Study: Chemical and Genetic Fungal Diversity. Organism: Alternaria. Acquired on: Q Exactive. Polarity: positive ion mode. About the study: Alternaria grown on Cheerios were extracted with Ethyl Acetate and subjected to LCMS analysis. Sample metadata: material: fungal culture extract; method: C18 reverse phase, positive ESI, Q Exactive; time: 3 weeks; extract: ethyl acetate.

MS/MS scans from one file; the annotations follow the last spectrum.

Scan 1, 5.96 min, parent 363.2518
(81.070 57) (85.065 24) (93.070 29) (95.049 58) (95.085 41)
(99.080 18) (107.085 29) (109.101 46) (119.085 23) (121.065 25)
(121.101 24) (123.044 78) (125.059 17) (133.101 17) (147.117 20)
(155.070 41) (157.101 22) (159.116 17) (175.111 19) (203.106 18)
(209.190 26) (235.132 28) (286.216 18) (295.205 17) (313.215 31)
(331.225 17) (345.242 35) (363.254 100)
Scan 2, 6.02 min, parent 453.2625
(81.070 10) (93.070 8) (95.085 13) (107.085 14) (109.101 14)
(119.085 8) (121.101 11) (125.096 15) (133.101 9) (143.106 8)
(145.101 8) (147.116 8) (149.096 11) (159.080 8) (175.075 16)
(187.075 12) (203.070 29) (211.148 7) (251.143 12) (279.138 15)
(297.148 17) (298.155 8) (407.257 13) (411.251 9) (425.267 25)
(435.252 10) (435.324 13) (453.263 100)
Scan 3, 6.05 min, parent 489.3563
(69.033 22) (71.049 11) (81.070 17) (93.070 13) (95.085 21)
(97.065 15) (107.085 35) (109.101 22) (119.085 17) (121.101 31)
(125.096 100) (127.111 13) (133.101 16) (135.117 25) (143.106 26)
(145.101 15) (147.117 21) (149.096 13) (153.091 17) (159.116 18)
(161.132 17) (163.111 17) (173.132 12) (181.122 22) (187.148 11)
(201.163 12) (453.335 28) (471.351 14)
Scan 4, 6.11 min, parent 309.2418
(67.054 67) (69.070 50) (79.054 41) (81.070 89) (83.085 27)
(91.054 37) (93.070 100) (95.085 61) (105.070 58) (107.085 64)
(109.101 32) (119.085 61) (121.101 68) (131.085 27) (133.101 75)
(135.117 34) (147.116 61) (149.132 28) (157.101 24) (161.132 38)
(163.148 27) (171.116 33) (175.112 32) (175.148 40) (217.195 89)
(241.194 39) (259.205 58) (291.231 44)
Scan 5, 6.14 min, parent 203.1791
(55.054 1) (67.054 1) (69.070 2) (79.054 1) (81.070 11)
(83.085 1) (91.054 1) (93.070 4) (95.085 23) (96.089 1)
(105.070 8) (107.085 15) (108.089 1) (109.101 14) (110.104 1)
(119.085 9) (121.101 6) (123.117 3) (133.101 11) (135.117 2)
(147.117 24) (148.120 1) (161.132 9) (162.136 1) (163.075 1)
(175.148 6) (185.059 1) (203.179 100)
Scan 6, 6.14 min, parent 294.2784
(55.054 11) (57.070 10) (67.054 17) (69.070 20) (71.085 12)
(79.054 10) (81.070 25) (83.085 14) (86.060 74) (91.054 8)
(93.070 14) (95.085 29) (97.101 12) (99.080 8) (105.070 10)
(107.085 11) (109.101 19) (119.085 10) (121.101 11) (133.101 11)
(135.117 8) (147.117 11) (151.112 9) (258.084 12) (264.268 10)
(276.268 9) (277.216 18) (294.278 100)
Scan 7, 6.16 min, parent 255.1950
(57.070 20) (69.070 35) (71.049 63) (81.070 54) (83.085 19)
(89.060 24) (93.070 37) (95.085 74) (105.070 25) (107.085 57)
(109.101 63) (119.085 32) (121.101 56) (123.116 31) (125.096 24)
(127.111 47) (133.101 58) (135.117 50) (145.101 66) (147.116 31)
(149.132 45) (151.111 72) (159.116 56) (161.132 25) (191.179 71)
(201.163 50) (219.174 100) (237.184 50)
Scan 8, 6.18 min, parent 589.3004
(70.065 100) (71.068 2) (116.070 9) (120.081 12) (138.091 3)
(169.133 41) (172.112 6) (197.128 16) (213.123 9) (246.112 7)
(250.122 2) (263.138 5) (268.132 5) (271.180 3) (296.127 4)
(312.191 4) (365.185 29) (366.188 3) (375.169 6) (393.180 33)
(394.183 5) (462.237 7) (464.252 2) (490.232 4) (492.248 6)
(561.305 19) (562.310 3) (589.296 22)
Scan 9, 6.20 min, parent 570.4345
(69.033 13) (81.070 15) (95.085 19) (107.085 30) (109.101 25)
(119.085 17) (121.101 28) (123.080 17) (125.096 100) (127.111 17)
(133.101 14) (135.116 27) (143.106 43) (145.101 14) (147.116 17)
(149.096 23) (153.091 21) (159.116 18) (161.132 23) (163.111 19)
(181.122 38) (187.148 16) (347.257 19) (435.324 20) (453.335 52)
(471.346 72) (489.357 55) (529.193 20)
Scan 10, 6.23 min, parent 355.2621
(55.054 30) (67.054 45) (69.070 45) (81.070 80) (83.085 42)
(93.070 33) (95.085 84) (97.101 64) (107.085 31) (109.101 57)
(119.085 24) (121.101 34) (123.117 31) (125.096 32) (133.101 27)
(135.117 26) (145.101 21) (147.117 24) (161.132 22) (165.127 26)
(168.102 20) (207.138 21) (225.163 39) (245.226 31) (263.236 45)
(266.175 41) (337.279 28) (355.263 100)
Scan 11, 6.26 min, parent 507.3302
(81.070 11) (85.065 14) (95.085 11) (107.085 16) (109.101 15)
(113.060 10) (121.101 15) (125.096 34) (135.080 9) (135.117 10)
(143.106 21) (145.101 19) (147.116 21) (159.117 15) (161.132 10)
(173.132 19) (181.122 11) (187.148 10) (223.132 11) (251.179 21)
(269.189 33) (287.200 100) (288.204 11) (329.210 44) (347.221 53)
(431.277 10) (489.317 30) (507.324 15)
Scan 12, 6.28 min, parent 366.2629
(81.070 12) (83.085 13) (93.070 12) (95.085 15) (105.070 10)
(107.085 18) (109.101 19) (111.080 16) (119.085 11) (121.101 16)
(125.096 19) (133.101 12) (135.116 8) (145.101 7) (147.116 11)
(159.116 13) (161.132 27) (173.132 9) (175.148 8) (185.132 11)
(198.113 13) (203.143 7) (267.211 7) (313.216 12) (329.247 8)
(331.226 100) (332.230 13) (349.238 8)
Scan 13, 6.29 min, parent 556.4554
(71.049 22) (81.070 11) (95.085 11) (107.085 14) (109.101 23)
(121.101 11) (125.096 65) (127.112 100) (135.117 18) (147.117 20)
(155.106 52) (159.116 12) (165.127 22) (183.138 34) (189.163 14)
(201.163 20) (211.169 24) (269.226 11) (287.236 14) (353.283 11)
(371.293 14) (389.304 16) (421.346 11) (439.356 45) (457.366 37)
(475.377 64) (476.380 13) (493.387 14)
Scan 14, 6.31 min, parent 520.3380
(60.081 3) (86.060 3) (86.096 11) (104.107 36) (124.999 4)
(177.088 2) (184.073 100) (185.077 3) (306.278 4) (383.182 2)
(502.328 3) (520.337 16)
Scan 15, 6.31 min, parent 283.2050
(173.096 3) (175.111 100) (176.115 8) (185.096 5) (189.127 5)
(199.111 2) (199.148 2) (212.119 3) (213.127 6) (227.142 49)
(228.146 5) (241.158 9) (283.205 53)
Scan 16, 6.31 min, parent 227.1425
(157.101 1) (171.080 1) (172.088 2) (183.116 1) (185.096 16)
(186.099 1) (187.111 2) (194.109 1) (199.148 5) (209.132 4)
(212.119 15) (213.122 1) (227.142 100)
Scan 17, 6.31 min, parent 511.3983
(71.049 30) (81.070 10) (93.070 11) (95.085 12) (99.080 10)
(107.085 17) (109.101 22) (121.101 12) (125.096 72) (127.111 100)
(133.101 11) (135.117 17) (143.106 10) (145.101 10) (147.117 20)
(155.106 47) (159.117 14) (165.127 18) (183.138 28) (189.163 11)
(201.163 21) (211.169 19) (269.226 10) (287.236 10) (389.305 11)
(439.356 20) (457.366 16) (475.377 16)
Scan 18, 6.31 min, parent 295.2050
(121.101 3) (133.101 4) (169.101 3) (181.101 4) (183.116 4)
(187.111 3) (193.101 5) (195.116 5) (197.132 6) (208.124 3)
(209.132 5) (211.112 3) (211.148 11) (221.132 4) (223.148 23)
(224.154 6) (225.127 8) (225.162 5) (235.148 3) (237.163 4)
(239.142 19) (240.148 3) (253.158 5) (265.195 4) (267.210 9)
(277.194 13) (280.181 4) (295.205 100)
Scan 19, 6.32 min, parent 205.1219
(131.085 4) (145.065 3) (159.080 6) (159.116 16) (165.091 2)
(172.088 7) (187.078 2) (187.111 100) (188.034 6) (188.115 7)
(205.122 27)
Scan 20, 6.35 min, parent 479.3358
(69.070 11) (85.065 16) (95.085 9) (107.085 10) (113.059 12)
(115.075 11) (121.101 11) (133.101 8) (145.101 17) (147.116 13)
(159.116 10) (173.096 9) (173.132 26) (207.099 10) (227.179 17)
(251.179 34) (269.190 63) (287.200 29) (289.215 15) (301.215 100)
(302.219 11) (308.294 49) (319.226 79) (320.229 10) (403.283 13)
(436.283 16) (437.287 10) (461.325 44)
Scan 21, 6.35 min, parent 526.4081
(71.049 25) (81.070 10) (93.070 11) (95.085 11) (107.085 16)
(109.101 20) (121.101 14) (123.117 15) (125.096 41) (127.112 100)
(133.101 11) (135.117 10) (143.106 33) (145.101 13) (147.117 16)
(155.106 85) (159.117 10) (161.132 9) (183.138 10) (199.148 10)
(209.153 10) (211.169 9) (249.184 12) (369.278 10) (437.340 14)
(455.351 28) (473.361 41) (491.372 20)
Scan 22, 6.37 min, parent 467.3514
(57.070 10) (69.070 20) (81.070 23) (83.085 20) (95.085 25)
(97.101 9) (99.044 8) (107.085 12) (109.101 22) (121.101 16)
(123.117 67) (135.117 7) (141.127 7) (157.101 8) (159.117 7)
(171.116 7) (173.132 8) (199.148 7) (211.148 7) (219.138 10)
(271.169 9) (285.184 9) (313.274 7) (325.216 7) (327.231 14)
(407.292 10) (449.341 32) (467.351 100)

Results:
1 (363.2518): Composition C22H35O4+; not identified further. Class: Prenol lipids.
Annotated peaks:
- m/z 363.254 precursor
- m/z 345.242 C22H33O3+ (H2O lost)
- m/z 331.225 C21H31O3+ (CH4O lost)
- m/z 313.215 C21H29O2+ (CH6O2 lost)
- m/z 295.205 C21H27O+ (CH8O3 lost)
- m/z 235.132 C14H19O3+
- m/z 209.190 C14H25O+
- m/z 203.106 C13H15O2+
- m/z 175.111 C12H15O+
- m/z 159.116 C12H15+
- m/z 157.101 C12H13+
- m/z 155.070 C8H11O3+
- m/z 147.117 C11H15+
- m/z 133.101 C10H13+
- m/z 125.059 C7H9O2+
- m/z 123.044 C7H7O2+
- m/z 121.065 C8H9O+
- m/z 119.085 C9H11+
- m/z 109.101 C8H13+
- m/z 107.085 C8H11+
- m/z 99.080 C6H11O+
- m/z 95.085 C7H11+
- m/z 95.049 C6H7O+
- m/z 93.070 C7H9+
- m/z 85.065 C5H9O+
- m/z 81.070 C6H9+
2 (453.2625): Ion formula probably C28H37O5+.
Annotated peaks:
- m/z 453.263 precursor
- m/z 435.252 C28H35O4+ (H2O lost)
- m/z 425.267 C27H37O4+ (CO lost)
- m/z 411.251 C26H35O4+ (C2H2O lost)
- m/z 407.257 C27H35O3+ (CH2O2 lost)
- m/z 297.148 C19H21O3+
- m/z 279.138 C19H19O2+
- m/z 251.143 C18H19O+
- m/z 211.148 C16H19+
- m/z 203.070 C12H11O3+
- m/z 187.075 C12H11O2+
- m/z 175.075 C11H11O2+
- m/z 159.080 C11H11O+
- m/z 149.096 C10H13O+
- m/z 147.116 C11H15+
- m/z 145.101 C11H13+
- m/z 143.106 C8H15O2+
- m/z 133.101 C10H13+
- m/z 125.096 C8H13O+
- m/z 119.085 C9H11+
- m/z 109.101 C8H13+
- m/z 107.085 C8H11+
- m/z 95.085 C7H11+
- m/z 93.070 C7H9+
- m/z 81.070 C6H9+
3 (489.3563): Composition C30H49O5+; not identified further. Class: Prenol lipids.
Annotated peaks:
- m/z 453.335 C30H45O3+ (2 H2O lost)
- m/z 201.163 C15H21+
- m/z 187.148 C14H19+
- m/z 181.122 C11H17O2+
- m/z 173.132 C13H17+
- m/z 163.111 C11H15O+
- m/z 161.132 C12H17+
- m/z 159.116 C12H15+
- m/z 153.091 C9H13O2+
- m/z 149.096 C10H13O+
- m/z 147.117 C11H15+
- m/z 145.101 C11H13+
- m/z 143.106 C8H15O2+
- m/z 135.117 C10H15+
- m/z 133.101 C10H13+
- m/z 127.111 C8H15O+
- m/z 125.096 C8H13O+
- m/z 119.085 C9H11+
- m/z 109.101 C8H13+
- m/z 107.085 C8H11+
- m/z 97.065 C6H9O+
- m/z 95.085 C7H11+
- m/z 93.070 C7H9+
- m/z 81.070 C6H9+
- m/z 71.049 C4H7O+
- m/z 69.033 C4H5O+
4 (309.2418): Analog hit: FA 18:1;O2 | [M+H-H2O]+ | delta +12.0000 | +C. Ion formula C19H33O3+. The link is tentative.
Annotated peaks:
- m/z 291.231 C19H31O2+ (H2O lost)
- m/z 175.148 C13H19+
- m/z 163.148 C12H19+
- m/z 161.132 C12H17+
- m/z 157.101 C12H13+
- m/z 149.132 C11H17+
- m/z 147.116 C11H15+
- m/z 135.117 C10H15+
- m/z 133.101 C10H13+
- m/z 131.085 C10H11+
- m/z 119.085 C9H11+
- m/z 109.101 C8H13+
- m/z 107.085 C8H11+
- m/z 105.070 C8H9+
- m/z 95.085 C7H11+
- m/z 93.070 C7H9+
- m/z 91.054 C7H7+
- m/z 83.085 C6H11+
- m/z 81.070 C6H9+
- m/z 79.054 C6H7+
- m/z 69.070 C5H9+
- m/z 67.054 C5H7+
5 (203.1791): Composition C15H23+; not identified further.
Annotated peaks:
- m/z 203.179 precursor
- m/z 175.148 C13H19+ (C2H4 lost)
- m/z 161.132 C12H17+ (C3H6 lost)
- m/z 147.117 C11H15+ (C4H8 lost)
- m/z 135.117 C10H15+ (C5H8 lost)
- m/z 133.101 C10H13+ (C5H10 lost)
- m/z 123.117 C9H15+ (C6H8 lost)
- m/z 119.085 C9H11+ (C6H12 lost)
- m/z 109.101 C8H13+ (C7H10 lost)
- m/z 107.085 C8H11+ (C7H12 lost)
- m/z 105.070 C8H9+ (C7H14 lost)
- m/z 95.085 C7H11+
- m/z 93.070 C7H9+
- m/z 91.054 C7H7+
- m/z 83.085 C6H11+
- m/z 81.070 C6H9+
- m/z 69.070 C5H9+
- m/z 67.054 C5H7+
6 (294.2784): Composition C19H36NO+; not identified further.
Annotated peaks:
- m/z 294.278 precursor
- m/z 276.268 C19H34N+ (H2O lost)
- m/z 264.268 C18H34N+ (CH2O lost)
- m/z 151.112 C10H15O+
- m/z 147.117 C11H15+
- m/z 135.117 C10H15+
- m/z 133.101 C10H13+
- m/z 119.085 C9H11+
- m/z 109.101 C8H13+
- m/z 107.085 C8H11+
- m/z 105.070 C8H9+
- m/z 99.080 C6H11O+
- m/z 97.101 C7H13+
- m/z 95.085 C7H11+
- m/z 93.070 C7H9+
- m/z 91.054 C7H7+
- m/z 86.060 C4H8NO+
- m/z 83.085 C6H11+
- m/z 81.070 C6H9+
- m/z 79.054 C6H7+
- m/z 71.085 C5H11+
- m/z 69.070 C5H9+
- m/z 67.054 C5H7+
- m/z 57.070 C4H9+
- m/z 55.054 C4H7+
7 (255.1950): Composition C15H27O3+; not identified further.
Annotated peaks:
- m/z 237.184 C15H25O2+ (H2O lost)
- m/z 219.174 C15H23O+ (2 H2O lost)
- m/z 201.163 C15H21+ (3 H2O lost)
- m/z 191.179 C14H23+ (CH2O2 + H2O lost)
- m/z 161.132 C12H17+ (C3H10O3 lost)
- m/z 159.116 C12H15+ (C3H12O3 lost)
- m/z 151.111 C10H15O+
- m/z 149.132 C11H17+
- m/z 135.117 C10H15+
- m/z 133.101 C10H13+
- m/z 127.111 C8H15O+
- m/z 125.096 C8H13O+
- m/z 123.116 C9H15+
- m/z 119.085 C9H11+
- m/z 109.101 C8H13+
- m/z 107.085 C8H11+
- m/z 105.070 C8H9+
- m/z 95.085 C7H11+
- m/z 93.070 C7H9+
- m/z 83.085 C6H11+
- m/z 81.070 C6H9+
- m/z 71.049 C4H7O+
- m/z 69.070 C5H9+
- m/z 57.070 C4H9+
8 (589.3004): Likely formula C33H40N4O6 ([M+H]+, ion C33H41N4O6+).
Annotated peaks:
- m/z 589.296 precursor
- m/z 561.305 C32H41N4O5+ (CO lost)
- m/z 492.248 C28H34N3O5+ (C5H7NO lost)
- m/z 490.232 C28H32N3O5+ (C5H9NO lost)
- m/z 462.237 C27H32N3O4+
- m/z 393.180 C23H25N2O4+
- m/z 375.169 C23H23N2O3+
- m/z 365.185 C22H25N2O3+
- m/z 312.191 C15H26N3O4+
- m/z 268.132 C17H18NO2+
- m/z 263.138 C14H19N2O3+
- m/z 246.112 C14H16NO3+
- m/z 213.123 C10H17N2O3+
- m/z 197.128 C10H17N2O2+
- m/z 172.112 C12H14N+
- m/z 169.133 C9H17N2O+
- m/z 120.081 C8H10N+
- m/z 116.070 C5H10NO2+
- m/z 70.065 C4H8N+
Ranked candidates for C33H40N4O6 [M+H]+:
- CC(C)C1NC(=O)C2CCCN2C(=O)C(Cc2ccccc2)NC(=O)C(Cc2ccccc2)OC(=O)C2CCCN2C1=O (in silico) 21%
- something else 79%
9 (570.4345): Likely formula C32H56O7 ([M+NH4]+, ion C32H60NO7+). Class: Prenol lipids.
Annotated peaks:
- m/z 489.357 C30H49O5+ (C2H11NO2 lost)
- m/z 471.346 C30H47O4+ (C2H13NO3 lost)
- m/z 453.335 C30H45O3+
- m/z 187.148 C14H19+
- m/z 181.122 C11H17O2+
- m/z 163.111 C11H15O+
- m/z 161.132 C12H17+
- m/z 159.116 C12H15+
- m/z 153.091 C9H13O2+
- m/z 149.096 C10H13O+
- m/z 147.116 C11H15+
- m/z 145.101 C11H13+
- m/z 143.106 C8H15O2+
- m/z 135.116 C10H15+
- m/z 133.101 C10H13+
- m/z 127.111 C8H15O+
- m/z 125.096 C8H13O+
- m/z 123.080 C8H11O+
- m/z 119.085 C9H11+
- m/z 109.101 C8H13+
- m/z 107.085 C8H11+
- m/z 95.085 C7H11+
- m/z 81.070 C6H9+
- m/z 69.033 C4H5O+
10 (355.2621): Composition C24H35O2+; not identified further.
Annotated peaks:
- m/z 355.263 precursor
- m/z 263.236 C18H31O+ (C6H4O lost)
- m/z 245.226 C18H29+
- m/z 225.163 C17H21+
- m/z 207.138 C13H19O2+
- m/z 165.127 C11H17O+
- m/z 161.132 C12H17+
- m/z 147.117 C11H15+
- m/z 145.101 C11H13+
- m/z 135.117 C10H15+
- m/z 133.101 C10H13+
- m/z 125.096 C8H13O+
- m/z 123.117 C9H15+
- m/z 119.085 C9H11+
- m/z 109.101 C8H13+
- m/z 107.085 C8H11+
- m/z 97.101 C7H13+
- m/z 95.085 C7H11+
- m/z 93.070 C7H9+
- m/z 83.085 C6H11+
- m/z 81.070 C6H9+
- m/z 69.070 C5H9+
- m/z 67.054 C5H7+
- m/z 55.054 C4H7+
11 (507.3302): Composition C29H47O7+; not identified further.
Annotated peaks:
- m/z 431.277 C26H39O5+ (C3H8O2 lost)
- m/z 347.221 C21H31O4+
- m/z 329.210 C21H29O3+
- m/z 287.200 C19H27O2+
- m/z 269.189 C19H25O+
- m/z 251.179 C19H23+
- m/z 223.132 C13H19O3+
- m/z 187.148 C14H19+
- m/z 181.122 C11H17O2+
- m/z 173.132 C13H17+
- m/z 161.132 C12H17+
- m/z 159.117 C12H15+
- m/z 147.116 C11H15+
- m/z 145.101 C11H13+
- m/z 143.106 C8H15O2+
- m/z 135.117 C10H15+
- m/z 135.080 C9H11O+
- m/z 125.096 C8H13O+
- m/z 113.060 C6H9O2+
- m/z 109.101 C8H13+
- m/z 107.085 C8H11+
- m/z 95.085 C7H11+
- m/z 85.065 C5H9O+
- m/z 81.070 C6H9+
12 (366.2629): Likely formula C21H32O4 ([M+NH4]+, ion C21H36NO4+).
Annotated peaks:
- m/z 331.226 C21H31O3+ (H2O + NH3 lost)
- m/z 313.216 C21H29O2+ (2 H2O + NH3 lost)
- m/z 267.211 C20H27+ (CH9NO4 lost)
- m/z 203.143 C14H19O+
- m/z 198.113 C10H16NO3+
- m/z 185.132 C14H17+
- m/z 175.148 C13H19+
- m/z 173.132 C13H17+
- m/z 161.132 C12H17+
- m/z 159.116 C12H15+
- m/z 147.116 C11H15+
- m/z 145.101 C11H13+
- m/z 135.116 C10H15+
- m/z 133.101 C10H13+
- m/z 125.096 C8H13O+
- m/z 119.085 C9H11+
- m/z 111.080 C7H11O+
- m/z 109.101 C8H13+
- m/z 107.085 C8H11+
- m/z 105.070 C8H9+
- m/z 95.085 C7H11+
- m/z 93.070 C7H9+
- m/z 83.085 C6H11+
- m/z 81.070 C6H9+
13 (556.4554): Ion C32H62NO6+; neutral C32H58O6, RDBE 4; structure open.
Annotated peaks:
- m/z 493.387 C30H53O5+ (C2H9NO lost)
- m/z 475.377 C30H51O4+ (C2H11NO2 lost)
- m/z 457.366 C30H49O3+ (C2H13NO3 lost)
- m/z 439.356 C30H47O2+
- m/z 287.236 C20H31O+
- m/z 269.226 C20H29+
- m/z 211.169 C13H23O2+
- m/z 201.163 C15H21+
- m/z 189.163 C14H21+
- m/z 183.138 C11H19O2+
- m/z 165.127 C11H17O+
- m/z 159.116 C12H15+
- m/z 155.106 C9H15O2+
- m/z 147.117 C11H15+
- m/z 135.117 C10H15+
- m/z 127.112 C8H15O+
- m/z 125.096 C8H13O+
- m/z 109.101 C8H13+
- m/z 107.085 C8H11+
- m/z 95.085 C7H11+
- m/z 81.070 C6H9+
- m/z 71.049 C4H7O+
14 (520.3380): Level 3: LPC 18:2 | C26H50NO7P | [M+H]+.
Annotated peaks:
- m/z 520.337 precursor
- m/z 306.278 C20H36NO+
- m/z 184.073 C5H15NO4P+
- m/z 124.999 C2H6O4P+
- m/z 104.107 C5H14NO+
- m/z 86.096 C5H12N+
15 (283.2050): Composition C20H27O+; not identified further.
Annotated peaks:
- m/z 283.205 precursor
- m/z 241.158 C17H21O+ (C3H6 lost)
- m/z 227.142 C16H19O+ (C4H8 lost)
- m/z 213.127 C15H17O+ (C5H10 lost)
- m/z 189.127 C13H17O+ (C7H10 lost)
- m/z 185.096 C13H13O+ (C7H14 lost)
- m/z 175.111 C12H15O+
16 (227.1425): Composition C16H19O+; not identified further.
Annotated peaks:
- m/z 227.142 precursor
- m/z 212.119 C15H16O+•
- m/z 209.132 C16H17+ (H2O lost)
- m/z 199.148 C15H19+ (CO lost)
- m/z 187.111 C13H15O+ (C3H4 lost)
- m/z 185.096 C13H13O+ (C3H6 lost)
- m/z 171.080 C12H11O+ (C4H8 lost)
- m/z 157.101 C12H13+ (C4H6O lost)
17 (511.3983): Likely formula C30H54O6 ([M+H]+, ion C30H55O6+).
Annotated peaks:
- m/z 475.377 C30H51O4+ (2 H2O lost)
- m/z 457.366 C30H49O3+ (3 H2O lost)
- m/z 439.356 C30H47O2+ (H8O4 lost)
- m/z 269.226 C20H29+
- m/z 211.169 C13H23O2+
- m/z 201.163 C15H21+
- m/z 189.163 C14H21+
- m/z 183.138 C11H19O2+
- m/z 165.127 C11H17O+
- m/z 159.117 C12H15+
- m/z 155.106 C9H15O2+
- m/z 147.117 C11H15+
- m/z 145.101 C11H13+
- m/z 143.106 C8H15O2+
- m/z 135.117 C10H15+
- m/z 133.101 C10H13+
- m/z 127.111 C8H15O+
- m/z 125.096 C8H13O+
- m/z 109.101 C8H13+
- m/z 107.085 C8H11+
- m/z 99.080 C6H11O+
- m/z 95.085 C7H11+
- m/z 93.070 C7H9+
- m/z 81.070 C6H9+
- m/z 71.049 C4H7O+
18 (295.2050): Composition C21H27O+; not identified further.
Annotated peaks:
- m/z 295.205 precursor
- m/z 280.181 C20H24O+•
- m/z 277.194 C21H25+ (H2O lost)
- m/z 267.210 C20H27+ (CO lost)
- m/z 265.195 C20H25+ (CH2O lost)
- m/z 253.158 C18H21O+ (C3H6 lost)
- m/z 239.142 C17H19O+ (C4H8 lost)
- m/z 237.163 C18H21+ (C3H6O lost)
- m/z 235.148 C18H19+ (C3H8O lost)
- m/z 225.127 C16H17O+ (C5H10 lost)
- m/z 223.148 C17H19+ (C4H8O lost)
- m/z 221.132 C17H17+ (C4H10O lost)
- m/z 211.148 C16H19+ (C5H8O lost)
- m/z 209.132 C16H17+ (C5H10O lost)
- m/z 208.124 C16H16+•
- m/z 197.132 C15H17+ (C6H10O lost)
- m/z 195.116 C15H15+
- m/z 193.101 C15H13+
- m/z 187.111 C13H15O+
- m/z 183.116 C14H15+
- m/z 181.101 C14H13+
- m/z 169.101 C13H13+
- m/z 133.101 C10H13+
19 (205.1219): Likely formula C13H16O2 ([M+H]+, ion C13H17O2+).
Annotated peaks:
- m/z 205.122 precursor
- m/z 187.111 C13H15O+ (H2O lost)
- m/z 159.116 C12H15+ (CH2O2 lost)
- m/z 159.080 C11H11O+ (C2H6O lost)
- m/z 131.085 C10H11+ (C3H6O2 lost)
20 (479.3358): Likely formula C28H46O6 ([M+H]+, ion C28H47O6+).
Annotated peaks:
- m/z 461.325 C28H45O5+ (H2O lost)
- m/z 403.283 C25H39O4+ (C3H8O2 lost)
- m/z 319.226 C20H31O3+
- m/z 301.215 C20H29O2+
- m/z 289.215 C19H29O2+
- m/z 287.200 C19H27O2+
- m/z 251.179 C19H23+
- m/z 227.179 C17H23+
- m/z 173.132 C13H17+
- m/z 173.096 C12H13O+
- m/z 159.116 C12H15+
- m/z 147.116 C11H15+
- m/z 145.101 C11H13+
- m/z 133.101 C10H13+
- m/z 115.075 C6H11O2+
- m/z 113.059 C6H9O2+
- m/z 107.085 C8H11+
- m/z 95.085 C7H11+
- m/z 85.065 C5H9O+
- m/z 69.070 C5H9+
21 (526.4081): Likely formula C30H52O6 ([M+NH4]+, ion C30H56NO6+).
Annotated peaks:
- m/z 491.372 C30H51O5+ (H2O + NH3 lost)
- m/z 473.361 C30H49O4+ (2 H2O + NH3 lost)
- m/z 455.351 C30H47O3+ (H9NO3 lost)
- m/z 437.340 C30H45O2+ (H11NO4 lost)
- m/z 249.184 C16H25O2+
- m/z 211.169 C13H23O2+
- m/z 209.153 C13H21O2+
- m/z 199.148 C15H19+
- m/z 183.138 C11H19O2+
- m/z 161.132 C12H17+
- m/z 159.117 C12H15+
- m/z 155.106 C9H15O2+
- m/z 147.117 C11H15+
- m/z 145.101 C11H13+
- m/z 143.106 C8H15O2+
- m/z 135.117 C10H15+
- m/z 133.101 C10H13+
- m/z 127.112 C8H15O+
- m/z 125.096 C8H13O+
- m/z 123.117 C9H15+
- m/z 109.101 C8H13+
- m/z 107.085 C8H11+
- m/z 95.085 C7H11+
- m/z 93.070 C7H9+
- m/z 81.070 C6H9+
- m/z 71.049 C4H7O+
22 (467.3514): Composition C31H47O3+; not identified further.
Annotated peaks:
- m/z 467.351 precursor
- m/z 449.341 C31H45O2+ (H2O lost)
- m/z 327.231 C22H31O2+
- m/z 325.216 C22H29O2+
- m/z 313.274 C19H37O3+
- m/z 285.184 C19H25O2+
- m/z 271.169 C18H23O2+
- m/z 219.138 C14H19O2+
- m/z 211.148 C16H19+
- m/z 199.148 C15H19+
- m/z 173.132 C13H17+
- m/z 171.116 C13H15+
- m/z 159.117 C12H15+
- m/z 157.101 C12H13+
- m/z 141.127 C9H17O+
- m/z 135.117 C10H15+
- m/z 123.117 C9H15+
- m/z 109.101 C8H13+
- m/z 107.085 C8H11+
- m/z 99.044 C5H7O2+
- m/z 97.101 C7H13+
- m/z 95.085 C7H11+
- m/z 83.085 C6H11+
- m/z 81.070 C6H9+
- m/z 69.070 C5H9+
- m/z 57.070 C4H9+
